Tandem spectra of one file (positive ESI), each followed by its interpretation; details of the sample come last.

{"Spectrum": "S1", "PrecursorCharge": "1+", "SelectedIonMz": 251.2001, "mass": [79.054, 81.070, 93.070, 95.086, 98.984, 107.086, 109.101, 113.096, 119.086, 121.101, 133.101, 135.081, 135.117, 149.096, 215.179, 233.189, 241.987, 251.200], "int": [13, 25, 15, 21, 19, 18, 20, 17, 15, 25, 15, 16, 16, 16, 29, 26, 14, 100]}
The ion is C16H27O2+. tR 6.9 min. CE 25.
Peak formulas, by exact mass: 79.054: C6H7+ (loss of C10H20O2); 81.070: C6H9+ (loss of C10H18O2); 93.070: C7H9+ (loss of C9H18O2); 95.086: C7H11+ (loss of C9H16O2); 107.086: C8H11+ (loss of C8H16O2); 109.101: C8H13+ (loss of C8H14O2); 113.096: C7H13O+ (loss of C9H14O); 119.086: C9H11+ (loss of C7H16O2); 121.101: C9H13+ (loss of C7H14O2); 133.101: C10H13+ (loss of C6H14O2); 135.081: C9H11O+ (loss of C7H16O); 135.117: C10H15+ (loss of C6H12O2); 149.096: C10H13O+ (loss of C6H14O); 215.179: C16H23+ (loss of 2 H2O); 251.200: C16H27O2+ (precursor)

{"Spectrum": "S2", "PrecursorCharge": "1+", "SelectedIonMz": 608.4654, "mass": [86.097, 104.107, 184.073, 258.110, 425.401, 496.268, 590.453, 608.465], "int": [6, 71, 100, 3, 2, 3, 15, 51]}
Fragments are those of a lysophosphatidylcholine. Mass fits LPC 24:0, C32H66NO7P, as [M+H]+. tR 6.9 min. CE 25.
Peak formulas, by exact mass: 86.097: C5H12N+; 104.107: C5H14NO+; 184.073: C5H15NO4P+; 590.453: C32H65NO6P+ (loss of H2O); 608.465: C32H67NO7P+ (precursor)

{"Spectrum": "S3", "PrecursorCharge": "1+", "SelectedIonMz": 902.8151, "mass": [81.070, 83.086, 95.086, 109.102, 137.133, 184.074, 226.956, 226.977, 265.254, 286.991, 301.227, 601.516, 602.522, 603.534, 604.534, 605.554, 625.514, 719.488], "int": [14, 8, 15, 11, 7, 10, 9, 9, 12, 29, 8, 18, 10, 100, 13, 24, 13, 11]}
Level 3: TG 54:3 | C57H104O6 | [M+NH4]+. tR 6.9 min. CE 25.
Peak formulas, by exact mass: 81.070: C6H9+; 83.086: C6H11+; 95.086: C7H11+; 109.102: C8H13+; 137.133: C10H17+; 265.254: C18H33O+; 603.534: C39H71O4+; 605.554: C39H73O4+

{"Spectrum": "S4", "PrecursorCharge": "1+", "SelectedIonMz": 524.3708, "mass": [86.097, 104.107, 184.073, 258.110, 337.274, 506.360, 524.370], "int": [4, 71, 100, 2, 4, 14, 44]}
lysophosphatidylcholine; LPC 18:0; C26H54NO7P; [M+H]+. Branching and the place of the chain on the backbone are not determined. tR 6.9 min. CE 25.
Peak formulas, by exact mass: 86.097: C5H12N+; 104.107: C5H14NO+; 184.073: C5H15NO4P+; 506.360: C26H53NO6P+ (loss of H2O); 524.370: C26H55NO7P+ (precursor)

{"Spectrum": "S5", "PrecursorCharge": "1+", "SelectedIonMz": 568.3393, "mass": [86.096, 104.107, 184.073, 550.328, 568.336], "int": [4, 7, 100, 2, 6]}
Fragments are those of a lysophosphatidylcholine. Mass fits LPC 22:6, C30H50NO7P, as [M+H]+. tR 6.9 min. CE 25.
Peak formulas, by exact mass: 104.107: C5H14NO+; 184.073: C5H15NO4P+; 568.336: C30H51NO7P+ (precursor)

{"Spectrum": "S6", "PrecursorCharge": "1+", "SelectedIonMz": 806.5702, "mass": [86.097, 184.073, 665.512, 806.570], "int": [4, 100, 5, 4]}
phosphatidylcholine; PC 38:6; C46H80NO8P; [M+H]+. tR 6.9 min. CE 25.
Peak formulas, by exact mass: 86.097: C5H12N+; 184.073: C5H15NO4P+; 665.512: C36H74O8P+ (loss of C10H7N); 806.570: C46H81NO8P+ (precursor)

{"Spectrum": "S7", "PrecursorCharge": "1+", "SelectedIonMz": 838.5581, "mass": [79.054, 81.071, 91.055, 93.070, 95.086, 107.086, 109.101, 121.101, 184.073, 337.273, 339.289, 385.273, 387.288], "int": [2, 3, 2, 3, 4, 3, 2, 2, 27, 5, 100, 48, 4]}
The ion is C46H81NO10P+. tR 6.9 min. CE 25.
Peak formulas, by exact mass: 95.086: C7H11+; 184.073: C5H15NO4P+; 339.289: C21H39O3+

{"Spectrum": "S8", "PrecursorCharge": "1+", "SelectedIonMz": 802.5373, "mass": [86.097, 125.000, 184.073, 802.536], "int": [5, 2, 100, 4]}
Fragments are those of a phosphatidylcholine. Mass fits PC 38:8, C46H76NO8P, as [M+H]+. tR 6.9 min. CE 25.
Peak formulas, by exact mass: 86.097: C5H12N+; 184.073: C5H15NO4P+; 802.536: C46H77NO8P+ (precursor)

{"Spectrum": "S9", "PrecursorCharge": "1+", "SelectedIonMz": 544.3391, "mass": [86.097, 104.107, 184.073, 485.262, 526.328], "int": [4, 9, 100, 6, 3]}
lysophosphatidylcholine; LPC 20:4; C28H50NO7P; [M+H]+. The chain is known only by its carbons and double bonds. tR 6.9 min. CE 25.
Peak formulas, by exact mass: 104.107: C5H14NO+; 184.073: C5H15NO4P+

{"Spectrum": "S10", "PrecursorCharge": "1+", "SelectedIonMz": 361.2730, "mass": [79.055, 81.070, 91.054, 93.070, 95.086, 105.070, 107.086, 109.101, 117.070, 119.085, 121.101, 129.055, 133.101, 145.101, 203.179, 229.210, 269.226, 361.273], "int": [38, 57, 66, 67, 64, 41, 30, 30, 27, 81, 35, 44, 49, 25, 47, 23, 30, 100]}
The ion is C23H37O3+. tR 6.9 min. CE 25.
Peak formulas, by exact mass: 79.055: C6H7+; 81.070: C6H9+; 91.054: C7H7+; 93.070: C7H9+; 95.086: C7H11+; 105.070: C8H9+; 107.086: C8H11+; 109.101: C8H13+; 117.070: C9H9+; 119.085: C9H11+; 121.101: C9H13+; 129.055: C6H9O3+; 133.101: C10H13+; 145.101: C11H13+; 203.179: C15H23+ (loss of C8H14O3); 269.226: C20H29+ (loss of C3H8O3); 361.273: C23H37O3+ (precursor)

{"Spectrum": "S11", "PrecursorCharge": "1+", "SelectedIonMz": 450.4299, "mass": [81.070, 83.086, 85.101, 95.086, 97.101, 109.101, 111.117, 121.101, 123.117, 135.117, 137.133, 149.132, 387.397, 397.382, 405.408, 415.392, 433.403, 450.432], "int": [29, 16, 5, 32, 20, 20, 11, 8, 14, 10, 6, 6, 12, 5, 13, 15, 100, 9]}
The ion is C29H56NO2+. tR 6.9 min. CE 25.
Peak formulas, by exact mass: 81.070: C6H9+; 83.086: C6H11+; 85.101: C6H13+; 95.086: C7H11+; 97.101: C7H13+; 109.101: C8H13+; 111.117: C8H15+; 121.101: C9H13+; 123.117: C9H15+; 135.117: C10H15+; 137.133: C10H17+; 149.132: C11H17+; 397.382: C29H49+ (loss of 2 H2O + NH3); 405.408: C28H53O+ (loss of CH3NO); 433.403: C29H53O2+ (loss of NH3); 450.432: C29H56NO2+ (precursor)

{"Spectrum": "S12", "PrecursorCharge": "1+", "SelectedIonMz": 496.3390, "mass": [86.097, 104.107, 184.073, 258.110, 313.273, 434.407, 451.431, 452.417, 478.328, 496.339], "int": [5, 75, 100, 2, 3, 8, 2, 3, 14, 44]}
Fragments are those of a lysophosphatidylcholine. Mass fits LPC 16:0, C24H50NO7P, as [M+H]+. tR 6.9 min. CE 25.
Peak formulas, by exact mass: 86.097: C5H12N+; 104.107: C5H14NO+; 184.073: C5H15NO4P+; 478.328: C24H49NO6P+ (loss of H2O); 496.339: C24H51NO7P+ (precursor)

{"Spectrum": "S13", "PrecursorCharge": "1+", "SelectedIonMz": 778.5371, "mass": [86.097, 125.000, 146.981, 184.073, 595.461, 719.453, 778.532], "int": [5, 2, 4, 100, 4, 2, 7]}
Likely formula C44H76NO8P ([M+H]+, ion C44H77NO8P+). Likely class: Glycerophospholipids. tR 6.9 min. CE 25.
Peak formulas, by exact mass: 86.097: C5H12N+; 184.073: C5H15NO4P+; 778.532: C44H77NO8P+ (precursor)

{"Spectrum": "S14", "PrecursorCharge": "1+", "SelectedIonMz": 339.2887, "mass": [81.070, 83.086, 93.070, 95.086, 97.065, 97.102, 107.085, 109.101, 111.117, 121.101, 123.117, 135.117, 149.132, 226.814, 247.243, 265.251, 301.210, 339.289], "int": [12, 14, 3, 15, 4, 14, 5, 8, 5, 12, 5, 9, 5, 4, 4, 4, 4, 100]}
The ion is C21H39O3+. Likely class: Glycerolipids. Possibly formed in the source. tR 7.0 min. CE 25.
Peak formulas, by exact mass: 81.070: C6H9+; 83.086: C6H11+; 93.070: C7H9+; 95.086: C7H11+; 97.065: C6H9O+; 97.102: C7H13+; 107.085: C8H11+; 109.101: C8H13+; 111.117: C8H15+; 121.101: C9H13+; 123.117: C9H15+; 135.117: C10H15+; 149.132: C11H17+ (loss of C10H22O3); 247.243: C18H31+ (loss of C3H8O3); 339.289: C21H39O3+ (precursor)

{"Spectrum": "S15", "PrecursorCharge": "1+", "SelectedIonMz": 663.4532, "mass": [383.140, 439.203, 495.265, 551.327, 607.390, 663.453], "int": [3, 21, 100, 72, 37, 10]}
Tris(2,4-di-tert-butylphenyl)phosphate, C42H63O4P, [M+H]+, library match (level 2). SMILES c1(OP(=O)(Oc2ccc(C(C)(C)C)cc2C(C)(C)C)Oc2ccc(C(C)(C)C)cc2C(C)(C)C)ccc(C(C)(C)C)cc1C(C)(C)C. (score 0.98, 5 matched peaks). tR 7.0 min. CE 25.
Peak formulas, by exact mass: 383.140: C22H24O4P+; 439.203: C26H32O4P+; 495.265: C30H40O4P+ (loss of C12H24); 551.327: C34H48O4P+ (loss of C8H16); 607.390: C38H56O4P+ (loss of C4H8); 663.453: C42H64O4P+ (precursor)

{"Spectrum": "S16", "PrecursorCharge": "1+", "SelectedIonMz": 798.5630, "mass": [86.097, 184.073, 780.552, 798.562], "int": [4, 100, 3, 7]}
Lipid PC 36:4;O (C44H80NO9P, [M+H]+); chains and positions are not fixed. tR 7.0 min. CE 25.
Peak formulas, by exact mass: 86.097: C5H12N+; 184.073: C5H15NO4P+; 798.562: C44H81NO9P+ (precursor)

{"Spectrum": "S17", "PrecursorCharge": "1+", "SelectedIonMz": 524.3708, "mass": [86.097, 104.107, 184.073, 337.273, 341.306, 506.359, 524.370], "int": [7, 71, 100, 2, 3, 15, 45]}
[M+H]+ of LPC 18:0, C26H54NO7P (rule-based lipid annotation). tR 7.0 min. CE 25.
Peak formulas, by exact mass: 86.097: C5H12N+; 104.107: C5H14NO+; 184.073: C5H15NO4P+; 506.359: C26H53NO6P+ (loss of H2O); 524.370: C26H55NO7P+ (precursor)

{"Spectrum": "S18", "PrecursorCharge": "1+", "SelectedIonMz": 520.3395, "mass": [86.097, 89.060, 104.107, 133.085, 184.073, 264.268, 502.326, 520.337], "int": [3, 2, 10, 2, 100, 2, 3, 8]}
[M+H]+ of LPC 18:2, C26H50NO7P (rule-based lipid annotation). Double-bond position and branching are not determined. tR 7.0 min. CE 25.
Peak formulas, by exact mass: 104.107: C5H14NO+; 184.073: C5H15NO4P+; 520.337: C26H51NO7P+ (precursor)

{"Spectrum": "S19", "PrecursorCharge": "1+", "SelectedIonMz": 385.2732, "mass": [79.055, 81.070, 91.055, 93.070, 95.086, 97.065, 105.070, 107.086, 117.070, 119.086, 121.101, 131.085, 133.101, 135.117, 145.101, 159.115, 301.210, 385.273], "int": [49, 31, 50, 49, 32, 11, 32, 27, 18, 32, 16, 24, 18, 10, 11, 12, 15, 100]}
The ion is C25H37O3+. tR 7.0 min. CE 25.
Peak formulas, by exact mass: 79.055: C6H7+; 81.070: C6H9+; 91.055: C7H7+; 93.070: C7H9+; 95.086: C7H11+; 97.065: C6H9O+; 105.070: C8H9+; 107.086: C8H11+; 117.070: C9H9+; 119.086: C9H11+; 121.101: C9H13+; 131.085: C10H11+; 133.101: C10H13+; 135.117: C10H15+; 145.101: C11H13+; 385.273: C25H37O3+ (precursor)

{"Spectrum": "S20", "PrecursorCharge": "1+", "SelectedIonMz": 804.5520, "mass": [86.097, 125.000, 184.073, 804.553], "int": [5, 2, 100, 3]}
Likely formula C46H78NO8P ([M+H]+, ion C46H79NO8P+). Likely class: Glycerophospholipids. tR 7.0 min. CE 25.
Peak formulas, by exact mass: 86.097: C5H12N+; 184.073: C5H15NO4P+; 804.553: C46H79NO8P+ (precursor)

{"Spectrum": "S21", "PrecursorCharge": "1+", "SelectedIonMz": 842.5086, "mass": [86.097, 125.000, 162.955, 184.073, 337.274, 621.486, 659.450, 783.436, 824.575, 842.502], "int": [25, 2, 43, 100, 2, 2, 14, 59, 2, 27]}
Lipid PC 38:7 (C46H78NO8P, [M+K]+); chains and positions are not fixed. Another ion of the same compound would help confirm this. tR 7.0 min. CE 25.
Peak formulas, by exact mass: 86.097: C5H12N+; 162.955: C2H5KO4P+; 659.450: C44H62KNO+•; 783.436: C43H69KO8P+ (loss of C3H9N); 842.502: C46H78KNO8P+ (precursor)

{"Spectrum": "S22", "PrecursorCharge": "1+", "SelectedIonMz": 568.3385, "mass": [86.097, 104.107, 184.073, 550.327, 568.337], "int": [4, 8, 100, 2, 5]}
[M+H]+ of LPC 22:6, C30H50NO7P (rule-based lipid annotation). tR 7.0 min. CE 25.
Peak formulas, by exact mass: 86.097: C5H12N+; 104.107: C5H14NO+; 184.073: C5H15NO4P+; 568.337: C30H51NO7P+ (precursor)

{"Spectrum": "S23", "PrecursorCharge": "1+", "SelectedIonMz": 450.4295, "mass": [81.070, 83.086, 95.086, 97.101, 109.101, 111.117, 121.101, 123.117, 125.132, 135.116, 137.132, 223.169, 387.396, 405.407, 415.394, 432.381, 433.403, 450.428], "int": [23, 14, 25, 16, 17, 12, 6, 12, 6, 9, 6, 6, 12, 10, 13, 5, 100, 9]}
The ion is C29H56NO2+. tR 7.0 min. CE 25.
Peak formulas, by exact mass: 81.070: C6H9+; 83.086: C6H11+; 95.086: C7H11+; 97.101: C7H13+; 109.101: C8H13+; 111.117: C8H15+; 121.101: C9H13+; 123.117: C9H15+; 125.132: C9H17+; 135.116: C10H15+; 137.132: C10H17+; 223.169: C14H23O2+; 415.394: C29H51O+ (loss of H2O + NH3); 433.403: C29H53O2+ (loss of NH3); 450.428: C29H56NO2+ (precursor)

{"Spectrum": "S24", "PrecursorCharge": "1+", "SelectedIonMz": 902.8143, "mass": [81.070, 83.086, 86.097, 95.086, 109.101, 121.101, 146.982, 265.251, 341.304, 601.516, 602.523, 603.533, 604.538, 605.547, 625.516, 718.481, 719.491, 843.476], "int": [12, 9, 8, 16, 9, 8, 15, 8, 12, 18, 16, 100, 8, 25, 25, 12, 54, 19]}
triacylglycerol; TG 54:3; C57H104O6; [M+NH4]+. tR 7.0 min. CE 25.
Peak formulas, by exact mass: 81.070: C6H9+; 83.086: C6H11+; 95.086: C7H11+; 109.101: C8H13+; 121.101: C9H13+; 341.304: C21H41O3+

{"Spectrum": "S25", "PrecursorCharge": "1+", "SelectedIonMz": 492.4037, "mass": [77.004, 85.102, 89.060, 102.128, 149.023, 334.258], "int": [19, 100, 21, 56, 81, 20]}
The ion is C30H54NO4+. tR 7.1 min. CE 25.
Peak formulas, by exact mass: 85.102: C6H13+; 149.023: C8H5O3+

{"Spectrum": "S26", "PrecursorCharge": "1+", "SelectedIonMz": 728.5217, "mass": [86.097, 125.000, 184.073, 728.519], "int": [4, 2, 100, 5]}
Lipid PC 32:3 (C40H74NO8P, [M+H]+); chains and positions are not fixed. tR 7.1 min. CE 25.
Peak formulas, by exact mass: 184.073: C5H15NO4P+; 728.519: C40H75NO8P+ (precursor)

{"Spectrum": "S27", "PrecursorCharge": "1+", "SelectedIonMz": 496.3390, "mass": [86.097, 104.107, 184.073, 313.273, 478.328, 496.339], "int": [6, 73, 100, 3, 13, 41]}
Fragments are those of a lysophosphatidylcholine. Mass fits LPC 16:0, C24H50NO7P, as [M+H]+. tR 7.1 min. CE 25.
Peak formulas, by exact mass: 86.097: C5H12N+; 104.107: C5H14NO+; 184.073: C5H15NO4P+; 478.328: C24H49NO6P+ (loss of H2O); 496.339: C24H51NO7P+ (precursor)

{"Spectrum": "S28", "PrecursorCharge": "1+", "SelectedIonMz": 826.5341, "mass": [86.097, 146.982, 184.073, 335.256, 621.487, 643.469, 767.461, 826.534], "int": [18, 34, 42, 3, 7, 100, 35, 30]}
Likely formula C46H78NO8P ([M+Na]+, ion C46H78NNaO8P+). Likely class: Glycerophospholipids. tR 7.1 min. CE 25.
Peak formulas, by exact mass: 86.097: C5H12N+; 146.982: C2H5NaO4P+; 767.461: C43H69NaO8P+ (loss of C3H9N); 826.534: C46H78NNaO8P+ (precursor)

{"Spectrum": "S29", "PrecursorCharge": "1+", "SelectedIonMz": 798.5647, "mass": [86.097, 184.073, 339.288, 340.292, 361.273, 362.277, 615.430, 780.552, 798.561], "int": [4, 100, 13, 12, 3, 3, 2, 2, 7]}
Lipid PC 36:4;O (C44H80NO9P, [M+H]+); chains and positions are not fixed. tR 7.1 min. CE 25.
Peak formulas, by exact mass: 86.097: C5H12N+; 184.073: C5H15NO4P+; 798.561: C44H81NO9P+ (precursor)

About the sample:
Organism or sample type: Mus musculus
Instrument: Thermo Q Exactive Plus Orbitrap
Sample metadata: genotype: wild type; material: liver; treatment: 24 h fasting, no NAC; method: positive mode, reversed phase C18; chromatography: Reversed phase; ACQUITY UPLC CSH C18 (100 x 2.1mm,1.7um)
Title: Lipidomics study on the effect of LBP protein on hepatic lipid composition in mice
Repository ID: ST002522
